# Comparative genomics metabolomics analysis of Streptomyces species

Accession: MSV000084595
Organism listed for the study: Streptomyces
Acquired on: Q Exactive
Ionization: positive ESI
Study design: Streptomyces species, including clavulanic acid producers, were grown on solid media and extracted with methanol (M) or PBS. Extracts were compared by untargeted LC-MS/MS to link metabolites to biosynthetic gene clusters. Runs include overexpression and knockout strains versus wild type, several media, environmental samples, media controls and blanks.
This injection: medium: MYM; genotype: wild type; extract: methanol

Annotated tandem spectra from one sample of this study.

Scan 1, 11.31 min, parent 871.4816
MZ:79.0548 ab:2
MZ:93.0704 ab:2
MZ:95.0863 ab:3
MZ:105.0708 ab:3
MZ:107.0863 ab:4
MZ:119.0861 ab:3
MZ:149.0956 ab:2
MZ:159.1174 ab:4 ann:C12H15+
MZ:179.1046 ab:2
MZ:217.0849 ab:3
MZ:309.1681 ab:6 ann:C15H26NaO5+
MZ:327.1779 ab:4
MZ:397.1619 ab:13 ann:C21H26NaO6+
MZ:411.1778 ab:100 ann:C22H28NaO6+
MZ:553.2765 ab:2
MZ:567.2927 ab:56 ann:C31H44NaO8+
MZ:715.3657 ab:7 ann:C37H56NaO12+
MZ:871.4807 ab:65 ann:C46H72NaO14+ precursor
Interpretation: C46H72NaO14+; most likely C46H72O14 as [M+Na]+. No structure assigned.
Ranked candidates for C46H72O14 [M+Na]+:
11% CC(O)C(C)C=CC(=O)C(C)C(O)C(C)C1OC(=O)C=CC=CC(C)C(C(C)C(O)C(C)C2(O)CC(OC3CC(O)C(O)C(C)O3)C(C)C(C)O2)OC(=O)C=CC=CC1C (in silico)
89% something else

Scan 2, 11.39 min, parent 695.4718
MZ:79.0548 ab:22 ann:C6H7+
MZ:81.0704 ab:63 ann:C6H9+
MZ:85.0653 ab:38 ann:C5H9O+
MZ:91.0547 ab:22 ann:C7H7+
MZ:93.0704 ab:52 ann:C7H9+
MZ:95.0860 ab:80 ann:C7H11+
MZ:105.0702 ab:43 ann:C8H9+
MZ:107.0859 ab:100 ann:C8H11+
MZ:109.0650 ab:33 ann:C7H9O+
MZ:109.1015 ab:68 ann:C8H13+
MZ:111.0807 ab:31 ann:C7H11O+
MZ:119.0857 ab:50 ann:C9H11+
MZ:121.1014 ab:67 ann:C9H13+
MZ:123.0806 ab:42 ann:C8H11O+
MZ:123.1170 ab:62 ann:C9H15+
MZ:125.0961 ab:88 ann:C8H13O+
MZ:129.0911 ab:73 ann:C7H13O2+
MZ:131.0858 ab:20 ann:C10H11+
MZ:133.1012 ab:70 ann:C10H13+
MZ:135.0805 ab:39 ann:C9H11O+
MZ:135.1169 ab:30 ann:C10H15+
MZ:137.0961 ab:37 ann:C9H13O+
MZ:139.1117 ab:21 ann:C9H15O+
MZ:147.1168 ab:24 ann:C11H15+
MZ:149.0961 ab:28 ann:C10H13O+
MZ:149.1326 ab:21 ann:C11H17+
MZ:151.1117 ab:55 ann:C10H15O+
MZ:153.0909 ab:28 ann:C9H13O2+
MZ:159.1168 ab:50 ann:C12H15+
MZ:161.1326 ab:30 ann:C12H17+
MZ:163.1119 ab:21 ann:C11H15O+
MZ:169.1223 ab:66 ann:C10H17O2+
MZ:177.1274 ab:36 ann:C12H17O+
MZ:267.1953 ab:22 ann:C16H27O3+
MZ:333.2433 ab:23 ann:C21H33O3+
MZ:677.4644 ab:34 ann:C39H65O9+ loss of H2O
Interpretation: Best ion formula, uncertain: C39H67O10+.
Ranked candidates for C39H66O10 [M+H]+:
4% CC1CC(C)C(O)(CO)OC1C1CC(C)C(C2(C)CCC(C3(C)CC(C)C4(OC(CC5CCC(C)C(C(C)C(=O)O)O5)CCC4C)O3)O2)O1
4% COC1CC(CC2CCC(C)C(C(C)C(=O)O)O2)OC2(OC(C)(C3CCC(C)(C4OC(C5OC(O)C(C)CC5C)CC4C)O3)CC2C)C1C
4% CC(=CC(C)C(=O)O)CCC(O)CC1CC(O)C(C)C2(O1)OC(C)(C1CCC(C)(C3OC(C4OC(CO)C(C)CC4C)CC3C)O1)CC2C
88% something else

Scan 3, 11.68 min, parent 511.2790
MZ:70.0658 ab:12 ann:C4H8N+
MZ:81.0704 ab:13 ann:C6H9+
MZ:91.0547 ab:12 ann:C7H7+
MZ:93.0704 ab:17 ann:C7H9+
MZ:97.0765 ab:10 ann:C5H9N2+
MZ:100.0398 ab:10 ann:C4H6NO2+
MZ:105.0703 ab:12 ann:C8H9+
MZ:107.0859 ab:16 ann:C8H11+
MZ:109.1015 ab:11 ann:C8H13+
MZ:119.0857 ab:9 ann:C9H11+
MZ:121.1014 ab:16 ann:C9H13+
MZ:122.0602 ab:19 ann:C7H8NO+
MZ:131.0858 ab:9 ann:C10H11+
MZ:139.0865 ab:38 ann:C7H11N2O+
MZ:140.0705 ab:13 ann:C7H10NO2+
MZ:144.0292 ab:12 ann:C5H6NO4+
MZ:154.0499 ab:20 ann:C7H8NO3+
MZ:164.0705 ab:13 ann:C9H10NO2+
MZ:181.0990 ab:11
MZ:183.0766 ab:34 ann:C8H11N2O3+
MZ:193.0993 ab:9
MZ:209.1323 ab:10 ann:C16H17+
MZ:249.1635 ab:11 ann:C19H21+
MZ:251.1794 ab:13 ann:C19H23+
MZ:253.1584 ab:13 ann:C18H21O+
MZ:267.1743 ab:9 ann:C19H23O+
MZ:277.1585 ab:21 ann:C20H21O+
MZ:279.1743 ab:11 ann:C20H23O+
MZ:317.1042 ab:12
MZ:384.1951 ab:10 ann:C26H26NO2+
MZ:402.2061 ab:15 ann:C26H28NO3+
MZ:420.2164 ab:15 ann:C26H30NO4+ loss of C3H9NO2
MZ:440.2217 ab:9 ann:C29H30NO3+ loss of H9NO3
MZ:457.2482 ab:27 ann:C29H33N2O3+ loss of 3 H2O
MZ:475.2590 ab:100 ann:C29H35N2O4+ loss of 2 H2O
MZ:493.2692 ab:77 ann:C29H37N2O5+ loss of H2O
Interpretation: C29H39N2O6+; most likely C29H38N2O6 as [M+H]+. No structure assigned.

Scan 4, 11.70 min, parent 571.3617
MZ:79.0548 ab:37 ann:C6H7+
MZ:81.0704 ab:44 ann:C6H9+
MZ:91.0547 ab:33 ann:C7H7+
MZ:93.0703 ab:66 ann:C7H9+
MZ:95.0497 ab:22 ann:C6H7O+
MZ:95.0860 ab:46 ann:C7H11+
MZ:97.0652 ab:33 ann:C6H9O+
MZ:105.0702 ab:71 ann:C8H9+
MZ:107.0495 ab:15 ann:C7H7O+
MZ:107.0859 ab:69 ann:C8H11+
MZ:109.0651 ab:25 ann:C7H9O+
MZ:109.1015 ab:40 ann:C8H13+
MZ:119.0857 ab:90 ann:C9H11+
MZ:121.0650 ab:25 ann:C8H9O+
MZ:121.1014 ab:75 ann:C9H13+
MZ:123.0807 ab:20 ann:C8H11O+
MZ:125.0600 ab:14 ann:C7H9O2+
MZ:125.0963 ab:15 ann:C8H13O+
MZ:131.0856 ab:46 ann:C10H11+
MZ:133.1013 ab:38 ann:C10H13+
MZ:135.0805 ab:19 ann:C9H11O+
MZ:135.1166 ab:18 ann:C10H15+
MZ:137.0960 ab:15 ann:C9H13O+
MZ:139.0752 ab:17 ann:C8H11O2+
MZ:145.1013 ab:19 ann:C11H13+
MZ:147.0802 ab:23 ann:C10H11O+
MZ:147.1166 ab:18 ann:C11H15+
MZ:149.0961 ab:44 ann:C10H13O+
MZ:159.0805 ab:30 ann:C11H11O+
MZ:159.1169 ab:20 ann:C12H15+
MZ:161.1324 ab:100 ann:C12H17+
MZ:177.0910 ab:55 ann:C11H13O2+
MZ:177.1272 ab:18 ann:C12H17O+
MZ:189.1274 ab:36 ann:C13H17O+
MZ:195.1015 ab:58 ann:C11H15O3+
MZ:571.3642 ab:31 ann:C34H51O7+ precursor
Interpretation: Best ion formula, uncertain: C34H51O7+.

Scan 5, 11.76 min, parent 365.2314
MZ:79.0548 ab:20 ann:C6H7+
MZ:81.0704 ab:20 ann:C6H9+
MZ:83.0497 ab:7 ann:C5H7O+
MZ:85.0653 ab:7 ann:C5H9O+
MZ:91.0547 ab:21 ann:C7H7+
MZ:93.0704 ab:37 ann:C7H9+
MZ:95.0497 ab:10 ann:C6H7O+
MZ:95.0860 ab:25 ann:C7H11+
MZ:97.0652 ab:20 ann:C6H9O+
MZ:105.0702 ab:24 ann:C8H9+
MZ:107.0495 ab:17 ann:C7H7O+
MZ:107.0859 ab:37 ann:C8H11+
MZ:109.0651 ab:14 ann:C7H9O+
MZ:109.1015 ab:10 ann:C8H13+
MZ:119.0857 ab:17 ann:C9H11+
MZ:121.0650 ab:9 ann:C8H9O+
MZ:121.1014 ab:38 ann:C9H13+
MZ:123.0805 ab:14 ann:C8H11O+
MZ:125.0598 ab:9 ann:C7H9O2+
MZ:125.0963 ab:7 ann:C8H13O+
MZ:127.1118 ab:6 ann:C8H15O+
MZ:131.0856 ab:30 ann:C10H11+
MZ:133.1012 ab:14 ann:C10H13+
MZ:135.0806 ab:14 ann:C9H11O+
MZ:135.1169 ab:7 ann:C10H15+
MZ:137.0597 ab:11 ann:C8H9O2+
MZ:145.1011 ab:6 ann:C11H13+
MZ:147.0805 ab:6 ann:C10H11O+
MZ:147.1170 ab:5 ann:C11H15+
MZ:149.0961 ab:40 ann:C10H13O+
MZ:153.1273 ab:12 ann:C10H17O+
MZ:159.0804 ab:18 ann:C11H11O+
MZ:161.1324 ab:9 ann:C12H17+
MZ:177.0910 ab:49 ann:C11H13O2+
MZ:195.1016 ab:100 ann:C11H15O3+
MZ:365.2296 ab:47 ann:C21H33O5+ precursor
Interpretation: Ion formula C21H33O5+; adduct and structure open.

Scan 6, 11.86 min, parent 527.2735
MZ:79.0549 ab:13 ann:C6H7+
MZ:81.0705 ab:17 ann:C6H9+
MZ:91.0547 ab:14 ann:C7H7+
MZ:93.0704 ab:27 ann:C7H9+
MZ:95.0859 ab:10 ann:C7H11+
MZ:100.0397 ab:18 ann:C4H6NO2+
MZ:105.0701 ab:20 ann:C8H9+
MZ:107.0859 ab:25 ann:C8H11+
MZ:109.1015 ab:15 ann:C8H13+
MZ:119.0857 ab:20 ann:C9H11+
MZ:121.1014 ab:36 ann:C9H13+
MZ:131.0857 ab:14 ann:C10H11+
MZ:144.0293 ab:19 ann:C5H6NO4+
MZ:147.1168 ab:18 ann:C11H15+
MZ:149.0962 ab:15 ann:C10H13O+
MZ:154.0499 ab:23 ann:C7H8NO3+
MZ:159.0804 ab:12 ann:C11H11O+
MZ:161.1326 ab:14 ann:C12H17+
MZ:175.1117 ab:13 ann:C12H15O+
MZ:177.0911 ab:21 ann:C11H13O2+
MZ:209.1323 ab:10 ann:C16H17+
MZ:227.1429 ab:12 ann:C16H19O+
MZ:249.1636 ab:15 ann:C19H21+
MZ:253.1586 ab:10 ann:C18H21O+
MZ:267.1740 ab:13 ann:C19H23O+
MZ:277.1584 ab:26 ann:C20H21O+
MZ:291.1738 ab:10 ann:C21H23O+
MZ:319.1693 ab:20 ann:C22H23O2+
MZ:350.1747 ab:21 ann:C22H24NO3+
MZ:390.2063 ab:18 ann:C25H28NO3+
MZ:400.1904 ab:29 ann:C26H26NO3+
MZ:418.2010 ab:56 ann:C26H28NO4+
MZ:436.2111 ab:19 ann:C26H30NO5+ loss of C3H9NO2
MZ:473.2431 ab:19 ann:C29H33N2O4+ loss of 3 H2O
MZ:491.2537 ab:100 ann:C29H35N2O5+ loss of 2 H2O
MZ:509.2646 ab:56 ann:C29H37N2O6+ loss of H2O
Interpretation: C29H39N2O7+; most likely C29H38N2O7 as [M+H]+. No structure assigned.
Ranked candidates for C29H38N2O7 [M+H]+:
18% 10-epi-hydroxymaltophilin, CCC1CC2CC3C4CC=CC(=O)NCCC(O)C5NC(=O)C(=C(O)C=CC4CC(=O)C3C2(O)C1C)C5=O
82% something else

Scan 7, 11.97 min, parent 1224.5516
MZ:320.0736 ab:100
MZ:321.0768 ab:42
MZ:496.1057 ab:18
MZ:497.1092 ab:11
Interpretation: Not annotated.

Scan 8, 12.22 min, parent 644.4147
MZ:81.0705 ab:31 ann:C6H9+
MZ:84.0813 ab:100 ann:C5H10N+
MZ:93.0704 ab:40 ann:C7H9+
MZ:95.0497 ab:16 ann:C6H7O+
MZ:95.0860 ab:50 ann:C7H11+
MZ:105.0703 ab:22 ann:C8H9+
MZ:107.0859 ab:49 ann:C8H11+
MZ:109.0651 ab:20 ann:C7H9O+
MZ:109.1015 ab:28 ann:C8H13+
MZ:119.0857 ab:29 ann:C9H11+
MZ:121.0649 ab:16 ann:C8H9O+
MZ:121.1013 ab:32 ann:C9H13+
MZ:123.1170 ab:23 ann:C9H15+
MZ:128.0707 ab:27 ann:C6H10NO2+
MZ:130.0864 ab:96 ann:C6H12NO2+
MZ:131.0855 ab:17 ann:C10H11+
MZ:133.1012 ab:41 ann:C10H13+
MZ:135.0805 ab:46 ann:C9H11O+
MZ:135.1169 ab:22 ann:C10H15+
MZ:145.1014 ab:17 ann:C11H13+
MZ:147.1168 ab:29 ann:C11H15+
MZ:149.1324 ab:16 ann:C11H17+
MZ:159.1168 ab:44 ann:C12H15+
MZ:161.1325 ab:39 ann:C12H17+
MZ:173.1325 ab:20 ann:C13H17+
MZ:185.0809 ab:20 ann:C9H13O4+
MZ:187.1118 ab:32 ann:C13H15O+
MZ:203.1794 ab:45 ann:C15H23+
MZ:205.1223 ab:19 ann:C13H17O2+
MZ:229.1950 ab:23 ann:C17H25+
MZ:250.1438 ab:18 ann:C14H20NO3+
MZ:278.1387 ab:18 ann:C15H20NO4+
MZ:324.1440 ab:49 ann:C16H22NO6+
MZ:336.1804 ab:17 ann:C18H26NO5+
MZ:344.1852 ab:21 ann:C20H26NO4+
MZ:372.1803 ab:15 ann:C21H26NO5+
Interpretation: Ion formula C37H58NO8+; adduct and structure open.

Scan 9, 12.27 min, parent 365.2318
MZ:79.0548 ab:7 ann:C6H7+
MZ:81.0704 ab:12 ann:C6H9+
MZ:83.0133 ab:8 ann:C4H3O2+
MZ:83.0861 ab:10 ann:C6H11+
MZ:93.0704 ab:21 ann:C7H9+
MZ:95.0860 ab:18 ann:C7H11+
MZ:105.0702 ab:16 ann:C8H9+
MZ:107.0859 ab:28 ann:C8H11+
MZ:109.0287 ab:35 ann:C6H5O2+
MZ:109.0651 ab:11 ann:C7H9O+
MZ:109.1015 ab:16 ann:C8H13+
MZ:111.0444 ab:8 ann:C6H7O2+
MZ:111.0807 ab:7 ann:C7H11O+
MZ:115.0393 ab:8 ann:C5H7O3+
MZ:119.0857 ab:44 ann:C9H11+
MZ:121.1014 ab:35 ann:C9H13+
MZ:123.0806 ab:9 ann:C8H11O+
MZ:123.1170 ab:8 ann:C9H15+
MZ:133.1013 ab:39 ann:C10H13+
MZ:135.1168 ab:14 ann:C10H15+
MZ:139.0753 ab:21 ann:C8H11O2+
MZ:143.0338 ab:8 ann:C6H7O4+
MZ:145.1011 ab:8 ann:C11H13+
MZ:147.1168 ab:33 ann:C11H15+
MZ:149.1325 ab:18 ann:C11H17+
MZ:159.1168 ab:8 ann:C12H15+
MZ:161.1324 ab:18 ann:C12H17+
MZ:163.1481 ab:10 ann:C12H19+
MZ:167.0702 ab:20 ann:C9H11O3+
MZ:183.0652 ab:26 ann:C9H11O4+
MZ:185.0810 ab:9 ann:C9H13O4+
MZ:189.1638 ab:100 ann:C14H21+
MZ:203.1794 ab:48 ann:C15H23+
MZ:329.2108 ab:8 ann:C21H29O3+ loss of 2 H2O
MZ:347.2217 ab:9 ann:C21H31O4+ loss of H2O
MZ:365.2368 ab:16 ann:C21H33O5+ precursor
Interpretation: Ion formula C21H33O5+; adduct and structure open.

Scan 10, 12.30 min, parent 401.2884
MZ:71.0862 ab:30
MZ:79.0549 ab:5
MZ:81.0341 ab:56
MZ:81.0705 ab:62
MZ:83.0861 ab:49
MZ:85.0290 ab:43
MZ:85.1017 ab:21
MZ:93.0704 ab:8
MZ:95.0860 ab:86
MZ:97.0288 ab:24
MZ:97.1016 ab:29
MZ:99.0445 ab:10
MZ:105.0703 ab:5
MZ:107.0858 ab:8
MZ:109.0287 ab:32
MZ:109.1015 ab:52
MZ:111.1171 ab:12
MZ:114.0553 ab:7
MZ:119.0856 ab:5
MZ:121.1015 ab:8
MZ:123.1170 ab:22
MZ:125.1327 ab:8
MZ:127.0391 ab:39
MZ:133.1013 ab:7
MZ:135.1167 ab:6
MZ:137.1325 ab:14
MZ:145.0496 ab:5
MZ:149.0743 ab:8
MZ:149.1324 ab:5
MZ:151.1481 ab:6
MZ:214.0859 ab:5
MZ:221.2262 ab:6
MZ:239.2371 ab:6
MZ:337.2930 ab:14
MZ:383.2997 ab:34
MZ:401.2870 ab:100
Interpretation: Unassigned.

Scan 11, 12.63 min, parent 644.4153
MZ:81.0705 ab:35 ann:C6H9+
MZ:84.0814 ab:100 ann:C5H10N+
MZ:93.0704 ab:40 ann:C7H9+
MZ:95.0496 ab:18 ann:C6H7O+
MZ:95.0860 ab:45 ann:C7H11+
MZ:105.0703 ab:28 ann:C8H9+
MZ:107.0859 ab:38 ann:C8H11+
MZ:109.0652 ab:16 ann:C7H9O+
MZ:109.1015 ab:28 ann:C8H13+
MZ:119.0857 ab:36 ann:C9H11+
MZ:121.0650 ab:16 ann:C8H9O+
MZ:121.1014 ab:34 ann:C9H13+
MZ:123.1169 ab:25 ann:C9H15+
MZ:125.0962 ab:15 ann:C8H13O+
MZ:128.0707 ab:27 ann:C6H10NO2+
MZ:130.0864 ab:97 ann:C6H12NO2+
MZ:131.0856 ab:17 ann:C10H11+
MZ:133.1013 ab:44 ann:C10H13+
MZ:135.1169 ab:19 ann:C10H15+
MZ:145.1012 ab:19 ann:C11H13+
MZ:147.1168 ab:27 ann:C11H15+
MZ:159.1168 ab:46 ann:C12H15+
MZ:161.0962 ab:16 ann:C11H13O+
MZ:161.1325 ab:41 ann:C12H17+
MZ:173.1324 ab:21 ann:C13H17+
MZ:185.0808 ab:22 ann:C9H13O4+
MZ:187.1116 ab:28 ann:C13H15O+
MZ:203.1794 ab:45 ann:C15H23+
MZ:205.1224 ab:20 ann:C13H17O2+
MZ:229.1951 ab:22 ann:C17H25+
MZ:250.1438 ab:19 ann:C14H20NO3+
MZ:278.1388 ab:15 ann:C15H20NO4+
MZ:324.1441 ab:48 ann:C16H22NO6+
MZ:336.1813 ab:16 ann:C18H26NO5+
MZ:344.1859 ab:20 ann:C20H26NO4+
MZ:644.4205 ab:30 ann:C37H58NO8+ precursor
Interpretation: Ion formula C37H58NO8+; adduct and structure open.

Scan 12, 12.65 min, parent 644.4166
MZ:81.0705 ab:39 ann:C6H9+
MZ:84.0814 ab:100 ann:C5H10N+
MZ:93.0704 ab:42 ann:C7H9+
MZ:95.0860 ab:51 ann:C7H11+
MZ:105.0703 ab:25 ann:C8H9+
MZ:107.0859 ab:41 ann:C8H11+
MZ:109.0651 ab:17 ann:C7H9O+
MZ:109.1015 ab:31 ann:C8H13+
MZ:119.0858 ab:35 ann:C9H11+
MZ:121.0648 ab:15 ann:C8H9O+
MZ:121.1014 ab:40 ann:C9H13+
MZ:123.1170 ab:25 ann:C9H15+
MZ:128.0707 ab:26 ann:C6H10NO2+
MZ:130.0864 ab:90 ann:C6H12NO2+
MZ:131.0856 ab:18 ann:C10H11+
MZ:133.1013 ab:43 ann:C10H13+
MZ:135.1169 ab:36 ann:C10H15+
MZ:145.1012 ab:19 ann:C11H13+
MZ:147.1169 ab:32 ann:C11H15+
MZ:149.1326 ab:17 ann:C11H17+
MZ:159.1169 ab:41 ann:C12H15+
MZ:161.0960 ab:20 ann:C11H13O+
MZ:161.1324 ab:38 ann:C12H17+
MZ:173.1324 ab:19 ann:C13H17+
MZ:185.0810 ab:21 ann:C9H13O4+
MZ:187.1118 ab:28 ann:C13H15O+
MZ:187.1481 ab:16 ann:C14H19+
MZ:203.1796 ab:41 ann:C15H23+
MZ:205.1224 ab:22 ann:C13H17O2+
MZ:229.1951 ab:24 ann:C17H25+
MZ:250.1438 ab:17 ann:C14H20NO3+
MZ:278.1385 ab:18 ann:C15H20NO4+
MZ:324.1441 ab:49 ann:C16H22NO6+
MZ:336.1819 ab:15 ann:C18H26NO5+
MZ:344.1856 ab:21 ann:C20H26NO4+
MZ:644.4225 ab:27 ann:C37H58NO8+ precursor
Interpretation: Ion formula C37H58NO8+; adduct and structure open.

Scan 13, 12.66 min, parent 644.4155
MZ:81.0705 ab:38 ann:C6H9+
MZ:84.0814 ab:100 ann:C5H10N+
MZ:93.0704 ab:43 ann:C7H9+
MZ:95.0496 ab:17 ann:C6H7O+
MZ:95.0860 ab:54 ann:C7H11+
MZ:105.0702 ab:31 ann:C8H9+
MZ:107.0859 ab:52 ann:C8H11+
MZ:109.1015 ab:34 ann:C8H13+
MZ:119.0857 ab:39 ann:C9H11+
MZ:121.1014 ab:44 ann:C9H13+
MZ:123.0807 ab:17 ann:C8H11O+
MZ:123.1171 ab:27 ann:C9H15+
MZ:125.0962 ab:16 ann:C8H13O+
MZ:128.0707 ab:31 ann:C6H10NO2+
MZ:130.0864 ab:90 ann:C6H12NO2+
MZ:131.0856 ab:17 ann:C10H11+
MZ:133.1013 ab:42 ann:C10H13+
MZ:135.1169 ab:43 ann:C10H15+
MZ:145.1012 ab:24 ann:C11H13+
MZ:147.1167 ab:29 ann:C11H15+
MZ:149.1326 ab:18 ann:C11H17+
MZ:159.1168 ab:49 ann:C12H15+
MZ:161.0963 ab:17 ann:C11H13O+
MZ:161.1324 ab:41 ann:C12H17+
MZ:173.1325 ab:27 ann:C13H17+
MZ:185.0810 ab:23 ann:C9H13O4+
MZ:187.1116 ab:29 ann:C13H15O+
MZ:187.1479 ab:17 ann:C14H19+
MZ:203.1793 ab:41 ann:C15H23+
MZ:205.1223 ab:19 ann:C13H17O2+
MZ:229.1950 ab:24 ann:C17H25+
MZ:250.1440 ab:18 ann:C14H20NO3+
MZ:324.1440 ab:48 ann:C16H22NO6+
MZ:336.1816 ab:18 ann:C18H26NO5+
MZ:344.1856 ab:23 ann:C20H26NO4+
MZ:644.4213 ab:22 ann:C37H58NO8+ precursor
Interpretation: Ion formula C37H58NO8+; adduct and structure open.

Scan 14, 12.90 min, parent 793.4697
MZ:81.0699 ab:1
MZ:93.0697 ab:1
MZ:107.0851 ab:1
MZ:251.1254 ab:12 ann:C12H20NaO4+
MZ:277.1409 ab:1
MZ:303.1560 ab:3 ann:C16H24NaO4+
MZ:307.1887 ab:2
MZ:309.1672 ab:1
MZ:383.2045 ab:2 ann:C18H32NaO7+
MZ:415.2448 ab:2
MZ:433.2559 ab:10 ann:C23H38NaO6+
MZ:475.3035 ab:1
MZ:513.2817 ab:2
MZ:531.2928 ab:2 ann:C28H44NaO8+
MZ:535.3250 ab:1
MZ:563.3193 ab:44 ann:C29H48NaO9+
MZ:775.4573 ab:1
MZ:793.4711 ab:100 ann:C41H70NaO13+ precursor
Interpretation: C41H70NaO13+; most likely C41H70O13 as [M+Na]+. No structure assigned.

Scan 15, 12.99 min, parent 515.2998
MZ:79.0548 ab:26 ann:C6H7+
MZ:81.0340 ab:13 ann:C5H5O+
MZ:81.0704 ab:35 ann:C6H9+
MZ:83.0861 ab:12 ann:C6H11+
MZ:85.0289 ab:15 ann:C4H5O2+
MZ:91.0547 ab:32 ann:C7H7+
MZ:93.0704 ab:72 ann:C7H9+
MZ:95.0496 ab:15 ann:C6H7O+
MZ:95.0860 ab:37 ann:C7H11+
MZ:97.0652 ab:18 ann:C6H9O+
MZ:97.1016 ab:10 ann:C7H13+
MZ:105.0703 ab:42 ann:C8H9+
MZ:107.0495 ab:11 ann:C7H7O+
MZ:107.0859 ab:50 ann:C8H11+
MZ:109.0287 ab:8 ann:C6H5O2+
MZ:109.0651 ab:14 ann:C7H9O+
MZ:109.1015 ab:20 ann:C8H13+
MZ:119.0857 ab:19 ann:C9H11+
MZ:121.0650 ab:22 ann:C8H9O+
MZ:121.1014 ab:100 ann:C9H13+
MZ:123.0807 ab:11 ann:C8H11O+
MZ:123.1169 ab:9 ann:C9H15+
MZ:127.0391 ab:23 ann:C6H7O3+
MZ:129.0698 ab:8 ann:C10H9+
MZ:131.0856 ab:49 ann:C10H11+
MZ:133.0652 ab:12 ann:C9H9O+
MZ:133.1013 ab:13 ann:C10H13+
MZ:135.0804 ab:14 ann:C9H11O+
MZ:149.0961 ab:67 ann:C10H13O+
MZ:159.0805 ab:28 ann:C11H11O+
MZ:161.1326 ab:11 ann:C12H17+
MZ:177.0910 ab:93 ann:C11H13O2+
MZ:177.1270 ab:27 ann:C12H17O+
MZ:187.0601 ab:14 ann:C8H11O5+
MZ:195.1017 ab:11 ann:C11H15O3+
MZ:391.2562 ab:20
Interpretation: Ion formula C30H43O7+; adduct and structure open.

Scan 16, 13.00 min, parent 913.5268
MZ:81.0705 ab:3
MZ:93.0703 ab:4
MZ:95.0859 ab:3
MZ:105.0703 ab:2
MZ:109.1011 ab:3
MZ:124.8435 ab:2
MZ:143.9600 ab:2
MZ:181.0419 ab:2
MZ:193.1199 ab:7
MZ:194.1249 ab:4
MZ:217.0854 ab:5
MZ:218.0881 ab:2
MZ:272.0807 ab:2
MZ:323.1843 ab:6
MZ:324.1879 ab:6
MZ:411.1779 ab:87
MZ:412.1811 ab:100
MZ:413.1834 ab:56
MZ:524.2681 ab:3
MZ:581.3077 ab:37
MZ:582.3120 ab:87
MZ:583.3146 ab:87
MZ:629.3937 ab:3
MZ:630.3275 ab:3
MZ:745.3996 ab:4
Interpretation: No confident match or formula.

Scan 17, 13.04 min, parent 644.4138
MZ:81.0705 ab:28 ann:C6H9+
MZ:84.0814 ab:100 ann:C5H10N+
MZ:89.0602 ab:53
MZ:93.0704 ab:35 ann:C7H9+
MZ:95.0860 ab:38 ann:C7H11+
MZ:105.0701 ab:18 ann:C8H9+
MZ:107.0859 ab:29 ann:C8H11+
MZ:109.1015 ab:25 ann:C8H13+
MZ:119.0857 ab:26 ann:C9H11+
MZ:121.1014 ab:27 ann:C9H13+
MZ:123.1171 ab:22 ann:C9H15+
MZ:128.0707 ab:26 ann:C6H10NO2+
MZ:130.0864 ab:89 ann:C6H12NO2+
MZ:133.0860 ab:29
MZ:133.1013 ab:32 ann:C10H13+
MZ:135.1168 ab:19 ann:C10H15+
MZ:145.1012 ab:18 ann:C11H13+
MZ:147.1168 ab:24 ann:C11H15+
MZ:149.1326 ab:15 ann:C11H17+
MZ:159.1168 ab:33 ann:C12H15+
MZ:161.1326 ab:31 ann:C12H17+
MZ:171.1169 ab:14 ann:C13H15+
MZ:173.1324 ab:18 ann:C13H17+
MZ:185.0809 ab:22 ann:C9H13O4+
MZ:187.1117 ab:25 ann:C13H15O+
MZ:187.1480 ab:15 ann:C14H19+
MZ:203.1794 ab:44 ann:C15H23+
MZ:205.1223 ab:16 ann:C13H17O2+
MZ:205.1952 ab:14 ann:C15H25+
MZ:229.1951 ab:20 ann:C17H25+
MZ:250.1436 ab:16 ann:C14H20NO3+
MZ:278.1384 ab:15 ann:C15H20NO4+
MZ:324.1440 ab:48 ann:C16H22NO6+
MZ:344.1861 ab:22 ann:C20H26NO4+
MZ:362.1960 ab:15 ann:C20H28NO5+
MZ:644.4213 ab:29 ann:C37H58NO8+ precursor
Interpretation: Ion formula C37H58NO8+; adduct and structure open.

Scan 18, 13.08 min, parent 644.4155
MZ:81.0705 ab:31 ann:C6H9+
MZ:84.0814 ab:100 ann:C5H10N+
MZ:89.0602 ab:29
MZ:93.0703 ab:32 ann:C7H9+
MZ:95.0496 ab:15 ann:C6H7O+
MZ:95.0860 ab:39 ann:C7H11+
MZ:105.0701 ab:19 ann:C8H9+
MZ:107.0858 ab:30 ann:C8H11+
MZ:109.1015 ab:29 ann:C8H13+
MZ:119.0857 ab:23 ann:C9H11+
MZ:121.0649 ab:14 ann:C8H9O+
MZ:121.1014 ab:29 ann:C9H13+
MZ:123.1171 ab:22 ann:C9H15+
MZ:128.0708 ab:29 ann:C6H10NO2+
MZ:130.0864 ab:90 ann:C6H12NO2+
MZ:133.0861 ab:18
MZ:133.1012 ab:35 ann:C10H13+
MZ:135.1169 ab:19 ann:C10H15+
MZ:145.1011 ab:18 ann:C11H13+
MZ:147.1168 ab:23 ann:C11H15+
MZ:159.1168 ab:35 ann:C12H15+
MZ:161.1324 ab:37 ann:C12H17+
MZ:173.1324 ab:17 ann:C13H17+
MZ:185.0811 ab:19 ann:C9H13O4+
MZ:187.1118 ab:28 ann:C13H15O+
MZ:187.1478 ab:14 ann:C14H19+
MZ:203.1795 ab:43 ann:C15H23+
MZ:205.1222 ab:20 ann:C13H17O2+
MZ:229.1948 ab:21 ann:C17H25+
MZ:250.1438 ab:18 ann:C14H20NO3+
MZ:278.1382 ab:20 ann:C15H20NO4+
MZ:324.1441 ab:51 ann:C16H22NO6+
MZ:336.1812 ab:15 ann:C18H26NO5+
MZ:344.1853 ab:23 ann:C20H26NO4+
MZ:590.3846 ab:15 ann:C37H52NO5+ loss of 3 H2O
MZ:644.4209 ab:29 ann:C37H58NO8+ precursor
Interpretation: Ion formula C37H58NO8+; adduct and structure open.
